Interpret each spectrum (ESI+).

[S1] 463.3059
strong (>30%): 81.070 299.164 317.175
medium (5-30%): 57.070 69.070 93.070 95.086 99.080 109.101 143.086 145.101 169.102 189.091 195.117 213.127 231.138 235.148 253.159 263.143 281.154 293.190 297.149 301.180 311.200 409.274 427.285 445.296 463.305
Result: Ion formula C27H43O6+; adduct and structure open. Likely class: Steroids and steroid derivatives. RT = 3.5 min.
Fragment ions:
57.070 C4H9+
69.070 C5H9+
81.070 C6H9+
93.070 C7H9+
95.086 C7H11+
99.080 C6H11O+
109.101 C8H13+
143.086 C11H11+
169.102 C13H13+
189.091 C12H13O2+
195.117 C15H15+
213.127 C15H17O+
231.138 C15H19O2+
235.148 C18H19+
253.159 C18H21O+
301.180 C19H25O3+
317.175 C19H25O4+
409.274 C27H37O3+ (loss of 3 H2O)
427.285 C27H39O4+ (loss of 2 H2O)
445.296 C27H41O5+ (loss of H2O)
463.305 precursor

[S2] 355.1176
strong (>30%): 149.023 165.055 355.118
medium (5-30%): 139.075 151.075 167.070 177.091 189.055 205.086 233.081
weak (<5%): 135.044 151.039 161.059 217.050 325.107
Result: Ion formula C20H19O6+; adduct and structure open. RT = 3.8 min.
Fragment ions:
139.075 C8H11O2+
149.023 C8H5O3+
151.039 C8H7O3+
151.075 C9H11O2+
165.055 C9H9O3+
167.070 C9H11O3+
177.091 C11H13O2+
189.055 C11H9O3+
205.086 C12H13O3+
233.081 C13H13O4+
355.118 precursor

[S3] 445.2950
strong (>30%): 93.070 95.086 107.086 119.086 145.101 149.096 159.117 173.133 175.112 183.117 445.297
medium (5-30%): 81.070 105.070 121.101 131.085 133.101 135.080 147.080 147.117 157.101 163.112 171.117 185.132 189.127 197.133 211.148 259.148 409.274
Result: Ion formula C27H41O5+; adduct and structure open. RT = 3.5 min.
Fragment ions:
81.070 C6H9+
93.070 C7H9+
95.086 C7H11+
105.070 C8H9+
107.086 C8H11+
119.086 C9H11+
135.080 C9H11O+
147.080 C10H11O+
149.096 C10H13O+
163.112 C11H15O+
175.112 C12H15O+
183.117 C14H15+
185.132 C14H17+
189.127 C13H17O+
197.133 C15H17+
211.148 C16H19+
409.274 C27H37O3+ (loss of 2 H2O)
445.297 precursor

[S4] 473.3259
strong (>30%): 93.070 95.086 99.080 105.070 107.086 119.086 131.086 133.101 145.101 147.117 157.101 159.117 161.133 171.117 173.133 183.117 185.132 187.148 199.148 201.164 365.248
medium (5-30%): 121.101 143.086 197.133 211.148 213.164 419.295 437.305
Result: Ion formula C29H45O5+; adduct and structure open. RT = 3.6 min.
Fragment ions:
93.070 C7H9+
95.086 C7H11+
99.080 C6H11O+
105.070 C8H9+
107.086 C8H11+
119.086 C9H11+
143.086 C11H11+
183.117 C14H15+
185.132 C14H17+
187.148 C14H19+
197.133 C15H17+
199.148 C15H19+
201.164 C15H21+
211.148 C16H19+
213.164 C16H21+
419.295 C29H39O2+ (loss of 3 H2O)
437.305 C29H41O3+ (loss of 2 H2O)

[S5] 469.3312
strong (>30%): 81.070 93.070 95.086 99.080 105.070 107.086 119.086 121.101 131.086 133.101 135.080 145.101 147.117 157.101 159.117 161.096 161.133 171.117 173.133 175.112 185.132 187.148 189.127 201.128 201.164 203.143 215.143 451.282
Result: Ion formula C30H45O4+; adduct and structure open. RT = 3.9 min.
Fragment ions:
81.070 C6H9+
93.070 C7H9+
95.086 C7H11+
99.080 C6H11O+
105.070 C8H9+
107.086 C8H11+
119.086 C9H11+
135.080 C9H11O+
161.096 C11H13O+
175.112 C12H15O+
185.132 C14H17+
187.148 C14H19+
189.127 C13H17O+
201.128 C14H17O+
201.164 C15H21+
203.143 C14H19O+
215.143 C15H19O+

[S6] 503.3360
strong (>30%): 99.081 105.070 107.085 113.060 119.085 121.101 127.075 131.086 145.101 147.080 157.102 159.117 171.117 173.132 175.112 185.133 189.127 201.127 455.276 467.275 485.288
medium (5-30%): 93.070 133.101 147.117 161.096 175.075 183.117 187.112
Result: Ion formula C30H47O6+; adduct and structure open. RT = 3.9 min.
Fragment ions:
93.070 C7H9+
99.081 C6H11O+
105.070 C8H9+
107.085 C8H11+
113.060 C6H9O2+
119.085 C9H11+
127.075 C7H11O2+
147.080 C10H11O+
161.096 C11H13O+
175.075 C11H11O2+
175.112 C12H15O+
183.117 C14H15+
185.133 C14H17+
187.112 C13H15O+
189.127 C13H17O+
201.127 C14H17O+

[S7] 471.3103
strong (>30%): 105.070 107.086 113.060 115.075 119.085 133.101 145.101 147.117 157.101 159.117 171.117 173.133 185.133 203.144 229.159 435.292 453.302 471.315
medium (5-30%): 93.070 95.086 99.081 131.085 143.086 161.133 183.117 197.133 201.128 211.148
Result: Unassigned. RT = 3.6 min

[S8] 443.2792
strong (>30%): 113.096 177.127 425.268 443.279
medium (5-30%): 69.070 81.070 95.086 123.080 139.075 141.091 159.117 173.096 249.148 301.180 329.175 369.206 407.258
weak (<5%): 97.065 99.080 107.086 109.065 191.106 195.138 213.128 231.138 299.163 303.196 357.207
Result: Ion formula C27H39O5+; adduct and structure open. RT = 3.6 min.
Fragment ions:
69.070 C5H9+
81.070 C6H9+
95.086 C7H11+
97.065 C6H9O+
99.080 C6H11O+
107.086 C8H11+
113.096 C7H13O+
123.080 C8H11O+
139.075 C8H11O2+
141.091 C8H13O2+
173.096 C12H13O+
177.127 C12H17O+
195.138 C12H19O2+
231.138 C15H19O2+
249.148 C15H21O3+
301.180 C19H25O3+
303.196 C19H27O3+
329.175 C20H25O4+
357.207 C22H29O4+ (loss of C5H10O)
369.206 C23H29O4+ (loss of C4H10O)
407.258 C27H35O3+ (loss of 2 H2O)
425.268 C27H37O4+ (loss of H2O)
443.279 precursor

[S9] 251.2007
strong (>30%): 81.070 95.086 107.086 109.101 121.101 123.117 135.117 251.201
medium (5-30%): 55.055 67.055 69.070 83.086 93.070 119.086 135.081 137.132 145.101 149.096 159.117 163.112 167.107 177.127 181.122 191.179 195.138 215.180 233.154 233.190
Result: Ion formula C16H27O2+; adduct and structure open. Likely class: Fatty Acyls. RT = 3.7 min.
Fragment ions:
55.055 C4H7+
67.055 C5H7+
69.070 C5H9+
81.070 C6H9+
83.086 C6H11+
93.070 C7H9+
95.086 C7H11+
107.086 C8H11+
109.101 C8H13+
119.086 C9H11+
123.117 C9H15+
135.081 C9H11O+
137.132 C10H17+
149.096 C10H13O+
163.112 C11H15O+ (loss of C5H12O)
167.107 C10H15O2+ (loss of C6H12)
177.127 C12H17O+ (loss of C4H10O)
181.122 C11H17O2+ (loss of C5H10)
191.179 C14H23+ (loss of C2H4O2)
195.138 C12H19O2+ (loss of C4H8)
215.180 C16H23+ (loss of 2 H2O)
233.190 C16H25O+ (loss of H2O)
251.201 precursor

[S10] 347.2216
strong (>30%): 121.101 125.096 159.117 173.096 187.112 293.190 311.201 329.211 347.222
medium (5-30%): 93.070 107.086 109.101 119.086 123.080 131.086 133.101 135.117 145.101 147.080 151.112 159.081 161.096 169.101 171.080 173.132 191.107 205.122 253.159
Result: Ion formula C21H31O4+; adduct and structure open. RT = 3.7 min.
Fragment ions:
93.070 C7H9+
107.086 C8H11+
109.101 C8H13+
119.086 C9H11+
123.080 C8H11O+
125.096 C8H13O+
147.080 C10H11O+
151.112 C10H15O+
159.081 C11H11O+
161.096 C11H13O+
169.101 C13H13+
171.080 C12H11O+
173.096 C12H13O+
187.112 C13H15O+
191.107 C12H15O2+
205.122 C13H17O2+
253.159 C18H21O+ (loss of C3H10O3)
293.190 C21H25O+ (loss of 3 H2O)
311.201 C21H27O2+ (loss of 2 H2O)
329.211 C21H29O3+ (loss of H2O)
347.222 precursor
Possible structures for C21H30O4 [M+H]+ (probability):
0.07 CC(=O)C1CCC2C3=CC(=O)C4CC(O)C(O)CC4(C)C3CCC12C
0.07 CC(=O)C1CCC2C3CC(O)C4=CC(=O)CC(O)C4(C)C3CCC12C
0.05 CC(=O)C1CCC2C3C(=O)C=C4CC(O)CCC4(C)C3C(O)CC12C
0.81 other

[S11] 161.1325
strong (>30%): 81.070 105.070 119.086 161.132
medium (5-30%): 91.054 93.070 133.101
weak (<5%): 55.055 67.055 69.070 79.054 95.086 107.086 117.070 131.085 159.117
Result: Ion formula C12H17+; adduct and structure open. RT = 3.6 min.
Fragment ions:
55.055 C4H7+
69.070 C5H9+ (loss of C7H8)
79.054 C6H7+ (loss of C6H10)
81.070 C6H9+ (loss of C6H8)
91.054 C7H7+ (loss of C5H10)
93.070 C7H9+ (loss of C5H8)
95.086 C7H11+ (loss of C5H6)
105.070 C8H9+ (loss of C4H8)
119.086 C9H11+ (loss of C3H6)

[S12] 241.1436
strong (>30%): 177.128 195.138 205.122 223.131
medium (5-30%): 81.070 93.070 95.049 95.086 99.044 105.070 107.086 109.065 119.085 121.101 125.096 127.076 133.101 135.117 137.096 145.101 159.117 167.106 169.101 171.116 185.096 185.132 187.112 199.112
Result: Ion formula C13H21O4+; adduct and structure open. RT = 3.5 min.
Fragment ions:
81.070 C6H9+
93.070 C7H9+
95.049 C6H7O+
95.086 C7H11+
99.044 C5H7O2+
105.070 C8H9+
107.086 C8H11+
109.065 C7H9O+
119.085 C9H11+
125.096 C8H13O+
127.076 C7H11O2+
137.096 C9H13O+
167.106 C10H15O2+ (loss of C3H6O2)
169.101 C13H13+ (loss of H8O4)
177.128 C12H17O+ (loss of CH2O2 + H2O)
187.112 C13H15O+ (loss of 3 H2O)
195.138 C12H19O2+ (loss of CH2O2)
205.122 C13H17O2+ (loss of 2 H2O)

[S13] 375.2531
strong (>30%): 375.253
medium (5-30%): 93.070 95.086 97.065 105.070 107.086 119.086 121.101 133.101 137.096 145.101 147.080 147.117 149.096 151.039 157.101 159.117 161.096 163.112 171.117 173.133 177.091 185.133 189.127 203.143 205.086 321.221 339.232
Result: C23H35O4+; most likely C23H34O4 as [M+H]+. No structure assigned. Likely class: Steroids and steroid derivatives. RT = 4.0 min.
Fragment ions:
93.070 C7H9+
95.086 C7H11+
97.065 C6H9O+
105.070 C8H9+
107.086 C8H11+
119.086 C9H11+
137.096 C9H13O+
147.080 C10H11O+
149.096 C10H13O+
151.039 C8H7O3+
161.096 C11H13O+
163.112 C11H15O+
177.091 C11H13O2+
185.133 C14H17+
189.127 C13H17O+
203.143 C14H19O+
205.086 C12H13O3+
321.221 C23H29O+ (loss of 3 H2O)
339.232 C23H31O2+ (loss of 2 H2O)
375.253 precursor
Possible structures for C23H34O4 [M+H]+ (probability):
0.11 CC1CC2C(C(O)CC3(C)C2CC(C)C3C(=O)CO)C2(C)CCC(=O)C=C12
0.04 CC1CC2C3CC(C)(O)C4=CC(=O)CCC4(C)C3CCC2(C)C1C(=O)CO
0.85 other

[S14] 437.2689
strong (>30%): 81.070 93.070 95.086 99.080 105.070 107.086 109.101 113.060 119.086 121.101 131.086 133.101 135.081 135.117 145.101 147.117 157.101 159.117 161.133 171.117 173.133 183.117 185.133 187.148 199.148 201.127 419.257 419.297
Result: Not annotated. RT = 4.1 min

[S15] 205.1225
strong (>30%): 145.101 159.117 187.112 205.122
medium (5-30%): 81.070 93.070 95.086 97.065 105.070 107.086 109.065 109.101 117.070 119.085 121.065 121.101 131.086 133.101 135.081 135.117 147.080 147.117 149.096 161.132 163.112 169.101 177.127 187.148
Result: Ion formula C13H17O2+; adduct and structure open. Co-elutes with S12, which gives this ion as a fragment: possibly formed in the source. RT = 3.5 min.
Fragment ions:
81.070 C6H9+
93.070 C7H9+
95.086 C7H11+
97.065 C6H9O+
105.070 C8H9+
107.086 C8H11+ (loss of C5H6O2)
109.065 C7H9O+ (loss of C6H8O)
109.101 C8H13+ (loss of C5H4O2)
117.070 C9H9+ (loss of C4H8O2)
119.085 C9H11+ (loss of C4H6O2)
121.065 C8H9O+ (loss of C5H8O)
135.081 C9H11O+ (loss of C4H6O)
147.080 C10H11O+ (loss of C3H6O)
149.096 C10H13O+ (loss of C3H4O)
163.112 C11H15O+ (loss of C2H2O)
169.101 C13H13+ (loss of 2 H2O)
177.127 C12H17O+ (loss of CO)
187.112 C13H15O+ (loss of H2O)
205.122 precursor

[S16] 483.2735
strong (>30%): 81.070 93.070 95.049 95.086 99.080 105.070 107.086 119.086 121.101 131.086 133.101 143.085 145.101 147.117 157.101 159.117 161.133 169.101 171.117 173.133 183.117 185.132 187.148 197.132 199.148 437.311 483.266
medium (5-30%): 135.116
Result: Unassigned. RT = 3.8 min

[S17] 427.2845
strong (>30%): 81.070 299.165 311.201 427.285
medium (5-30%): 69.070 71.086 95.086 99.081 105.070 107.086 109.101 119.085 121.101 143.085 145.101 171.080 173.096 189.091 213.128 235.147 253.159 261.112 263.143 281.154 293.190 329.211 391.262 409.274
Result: Ion formula C27H39O4+; adduct and structure open. RT = 3.6 min.
Fragment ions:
69.070 C5H9+
71.086 C5H11+
81.070 C6H9+
95.086 C7H11+
99.081 C6H11O+
105.070 C8H9+
107.086 C8H11+
109.101 C8H13+
119.085 C9H11+
143.085 C11H11+
171.080 C12H11O+
173.096 C12H13O+
189.091 C12H13O2+
213.128 C15H17O+
235.147 C18H19+
253.159 C18H21O+
261.112 C15H17O4+
281.154 C19H21O2+
293.190 C21H25O+
299.165 C19H23O3+
311.201 C21H27O2+
329.211 C21H29O3+ (loss of C6H10O)
409.274 C27H37O3+ (loss of H2O)
427.285 precursor

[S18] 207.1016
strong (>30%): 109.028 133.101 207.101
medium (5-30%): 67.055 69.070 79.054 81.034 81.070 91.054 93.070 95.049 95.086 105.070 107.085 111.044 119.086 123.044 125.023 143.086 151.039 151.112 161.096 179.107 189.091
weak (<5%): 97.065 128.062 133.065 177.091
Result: Ion formula C12H15O3+; adduct and structure open. RT = 4.1 min.
Fragment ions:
67.055 C5H7+
69.070 C5H9+
79.054 C6H7+
81.034 C5H5O+
81.070 C6H9+
91.054 C7H7+
93.070 C7H9+
95.049 C6H7O+
95.086 C7H11+
97.065 C6H9O+
105.070 C8H9+
107.085 C8H11+
109.028 C6H5O2+ (loss of C6H10O)
111.044 C6H7O2+ (loss of C6H8O)
119.086 C9H11+ (loss of C3H4O3)
123.044 C7H7O2+ (loss of C5H8O)
125.023 C6H5O3+ (loss of C6H10)
133.065 C9H9O+ (loss of C3H6O2)
143.086 C11H11+ (loss of CH2O2 + H2O)
151.039 C8H7O3+ (loss of C4H8)
151.112 C10H15O+ (loss of C2O2)
161.096 C11H13O+ (loss of CH2O2)
177.091 C11H13O2+ (loss of CH2O)
179.107 C11H15O2+ (loss of CO)
189.091 C12H13O2+ (loss of H2O)
207.101 precursor

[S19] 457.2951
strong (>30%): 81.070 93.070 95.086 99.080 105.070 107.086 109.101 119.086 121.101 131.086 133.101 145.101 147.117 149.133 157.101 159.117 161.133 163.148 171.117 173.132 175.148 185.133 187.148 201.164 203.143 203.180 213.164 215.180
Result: Ion formula C28H41O5+; adduct and structure open. RT = 3.9 min.
Fragment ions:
81.070 C6H9+
93.070 C7H9+
95.086 C7H11+
99.080 C6H11O+
105.070 C8H9+
107.086 C8H11+
109.101 C8H13+
119.086 C9H11+
149.133 C11H17+
163.148 C12H19+
175.148 C13H19+
185.133 C14H17+
187.148 C14H19+
201.164 C15H21+
203.143 C14H19O+
203.180 C15H23+
213.164 C16H21+
215.180 C16H23+

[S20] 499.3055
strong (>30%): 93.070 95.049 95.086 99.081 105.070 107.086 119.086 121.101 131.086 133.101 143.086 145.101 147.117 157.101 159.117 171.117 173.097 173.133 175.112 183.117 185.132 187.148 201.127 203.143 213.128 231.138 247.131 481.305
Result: No annotation. RT = 3.7 min

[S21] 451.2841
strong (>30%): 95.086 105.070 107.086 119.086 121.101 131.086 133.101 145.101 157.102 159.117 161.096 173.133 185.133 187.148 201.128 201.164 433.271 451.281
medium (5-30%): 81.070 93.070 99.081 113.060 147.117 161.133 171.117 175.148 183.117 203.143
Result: Unknown. RT = 3.9 min

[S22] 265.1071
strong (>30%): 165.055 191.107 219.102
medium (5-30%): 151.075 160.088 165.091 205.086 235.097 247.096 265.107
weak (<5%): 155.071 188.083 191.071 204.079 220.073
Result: Ion formula C14H17O5+; adduct and structure open. RT = 3.8 min.
Fragment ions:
151.075 C9H11O2+
165.055 C9H9O3+
165.091 C10H13O2+
191.107 C12H15O2+ (loss of C2H2O3)
205.086 C12H13O3+ (loss of C2H4O2)
219.102 C13H15O3+ (loss of CH2O2)
235.097 C13H15O4+ (loss of CH2O)
247.096 C14H15O4+ (loss of H2O)
265.107 precursor

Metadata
Source given for the study: environmental samples
MS platform: Q Exactive
Method: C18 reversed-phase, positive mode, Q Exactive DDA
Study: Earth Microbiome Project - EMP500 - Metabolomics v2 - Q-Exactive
